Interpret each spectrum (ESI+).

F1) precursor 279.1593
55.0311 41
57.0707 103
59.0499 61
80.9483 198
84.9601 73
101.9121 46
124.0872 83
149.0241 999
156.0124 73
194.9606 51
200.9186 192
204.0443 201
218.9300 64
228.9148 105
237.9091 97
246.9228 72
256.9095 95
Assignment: Ion formula C16H23O4+; adduct and structure open. Confidence 0.94. RT = 97 s.
Annotated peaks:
149.0241 = C8H5O3+
59.0499 = C3H7O+
57.0707 = C4H9+
Possible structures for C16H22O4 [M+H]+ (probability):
O=C1CCC2(CC1)OOC1(O2)C2CC3CC(C2)CC1C3 (16%)
Dibutyl phthalate, CCCCOC(=O)c1ccccc1C(=O)OCCCC (6%)
other (78%)

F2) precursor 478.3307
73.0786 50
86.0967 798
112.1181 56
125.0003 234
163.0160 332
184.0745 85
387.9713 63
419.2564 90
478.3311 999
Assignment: Ion formula C24H49NO6P+; adduct and structure open. Confidence 1.00. RT = 445 s.
Annotated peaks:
478.3311 = C24H49NO6P+ (precursor)
419.2564 = C21H40O6P+ (loss of C3H9N)
163.0160 = C5H8O4P+
125.0003 = C2H6O4P+
86.0967 = C5H12N+

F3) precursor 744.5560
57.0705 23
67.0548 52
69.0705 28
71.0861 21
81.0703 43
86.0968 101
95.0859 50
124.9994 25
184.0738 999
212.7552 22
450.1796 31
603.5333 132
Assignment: Ion formula C41H79NO8P+; adduct and structure open. Confidence 0.99. RT = 400 s.
Annotated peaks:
603.5333 = C39H71O4+
95.0859 = C7H11+
86.0968 = C5H12N+
81.0703 = C6H9+
67.0548 = C5H7+

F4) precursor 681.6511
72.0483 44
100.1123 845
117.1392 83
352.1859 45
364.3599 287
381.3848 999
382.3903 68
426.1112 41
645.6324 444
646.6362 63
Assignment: C42H85N2O4+; most likely C42H84N2O4 as [M+H]+. No structure assigned. Class: Fatty Acyls. Confidence 0.99. RT = 538 s.
Annotated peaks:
645.6324 = C42H81N2O2+ (loss of 2 H2O)
381.3848 = C24H49N2O+
364.3599 = C24H46NO+
117.1392 = C6H17N2+
100.1123 = C6H14N+
Possible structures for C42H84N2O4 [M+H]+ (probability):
CCCCCCC(O)CCCCCCCCCCC(=O)NCCCCCCNC(=O)CCCCCCCCCCC(O)CCCCCC (52%)
other (48%)

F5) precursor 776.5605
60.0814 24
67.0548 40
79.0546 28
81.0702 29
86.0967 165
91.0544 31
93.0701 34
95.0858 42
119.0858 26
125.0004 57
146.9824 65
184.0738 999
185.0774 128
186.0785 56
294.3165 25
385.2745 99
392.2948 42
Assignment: Tentative composition C45H79NO7P+. RT = 478 s.
Annotated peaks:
125.0004 = C2H6O4P+
95.0858 = C7H11+
86.0967 = C5H12N+
67.0548 = C5H7+

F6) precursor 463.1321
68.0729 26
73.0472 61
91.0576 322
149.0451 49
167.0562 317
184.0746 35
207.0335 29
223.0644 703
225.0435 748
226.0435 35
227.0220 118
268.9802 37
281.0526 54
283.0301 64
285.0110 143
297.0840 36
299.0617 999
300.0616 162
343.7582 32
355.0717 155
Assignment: Ion formula C23H22F3N2O3S+; adduct and structure open. Confidence 0.99. RT = 455 s.
Annotated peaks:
91.0576 = C4H11S+

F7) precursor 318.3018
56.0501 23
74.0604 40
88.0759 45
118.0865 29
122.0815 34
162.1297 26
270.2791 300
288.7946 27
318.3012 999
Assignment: Ion formula C18H40NO3+; adduct and structure open. Confidence 0.99. RT = 343 s.
Annotated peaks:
318.3012 = C18H40NO3+ (precursor)
270.2791 = C17H36NO+ (loss of CH4O2)
122.0815 = C4H12NO3+
118.0865 = C5H12NO2+
88.0759 = C4H10NO+
74.0604 = C3H8NO+
56.0501 = C3H6N+
Possible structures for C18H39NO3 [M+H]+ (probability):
N,N-bis(2-hydroxyethyl)tetradecan-1-amine oxide, CCCCCCCCCCCCCC[N+]([O-])(CCO)CCO (27%)
other (73%)

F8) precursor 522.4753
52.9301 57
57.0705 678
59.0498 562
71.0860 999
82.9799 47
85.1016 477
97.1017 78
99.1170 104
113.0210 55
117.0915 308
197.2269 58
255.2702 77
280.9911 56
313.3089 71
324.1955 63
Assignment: C29H64NO6+; most likely C29H60O6 as [M+NH4]+. No structure assigned. Class: Organooxygen compounds. Confidence 0.94. RT = 565 s.
Annotated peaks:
255.2702 = C17H35O+
197.2269 = C14H29+
117.0915 = C6H13O2+
99.1170 = C7H15+
97.1017 = C7H13+
85.1016 = C6H13+
71.0860 = C5H11+
59.0498 = C3H7O+
57.0705 = C4H9+
Possible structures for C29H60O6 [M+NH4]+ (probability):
CCCCCCCCCCCCCCOCC(C)OCC(C)OCC(C)OCC(C)OCC(C)O (in silico) (15%)
other (85%)

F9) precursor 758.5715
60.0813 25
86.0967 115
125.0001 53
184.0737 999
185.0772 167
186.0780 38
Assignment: Level 3: PC 34:2 | C42H80NO8P | [M+H]+. RT = 497 s.
Annotated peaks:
184.0737 = C5H15NO4P+
125.0001 = C2H6O4P+
86.0967 = C5H12N+

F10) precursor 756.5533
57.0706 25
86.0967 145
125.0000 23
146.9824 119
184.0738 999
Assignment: C42H79NO8P+; most likely C42H78NO8P as [M+H]+. No structure assigned. Class: Glycerophospholipids. Confidence 0.95. RT = 481 s.
Annotated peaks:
86.0967 = C5H12N+

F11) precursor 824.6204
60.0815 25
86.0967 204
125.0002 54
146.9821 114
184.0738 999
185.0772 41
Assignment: C47H87NO8P+; most likely C47H86NO8P as [M+H]+. No structure assigned. Class: Glycerophospholipids. Confidence 0.98. RT = 535 s.
Annotated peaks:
125.0002 = C2H6O4P+
86.0967 = C5H12N+

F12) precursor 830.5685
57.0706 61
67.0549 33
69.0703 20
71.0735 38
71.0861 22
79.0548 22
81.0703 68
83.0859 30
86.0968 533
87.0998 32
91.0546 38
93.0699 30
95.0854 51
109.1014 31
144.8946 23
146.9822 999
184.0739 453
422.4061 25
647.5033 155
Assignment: C46H82NNaO8P+; most likely C46H82NO8P as [M+Na]+. No structure assigned. Class: Glycerophospholipids. Confidence 0.91. RT = 440 s.
Annotated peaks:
146.9822 = C2H5NaO4P+
95.0854 = C7H11+
86.0968 = C5H12N+
81.0703 = C6H9+
57.0706 = C4H9+

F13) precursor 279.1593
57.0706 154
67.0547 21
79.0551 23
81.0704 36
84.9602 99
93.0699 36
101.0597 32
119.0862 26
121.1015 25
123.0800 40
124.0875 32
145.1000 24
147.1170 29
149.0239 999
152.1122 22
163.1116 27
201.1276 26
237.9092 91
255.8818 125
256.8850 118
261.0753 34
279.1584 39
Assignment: C16H23O4+; most likely C16H22O4 as [M+H]+. No structure assigned. Confidence 0.91. RT = 3 s.
Annotated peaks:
279.1584 = C16H23O4+ (precursor)
149.0239 = C8H5O3+
123.0800 = C8H11O+
57.0706 = C4H9+
Possible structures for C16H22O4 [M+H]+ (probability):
Dibutyl phthalate, CCCCOC(=O)c1ccccc1C(=O)OCCCC (39%)
Diisobutyl phthalate, CC(C)COC(=O)c1ccccc1C(=O)OCC(C)C (7%)
other (54%)

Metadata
Run details: a blank or control run
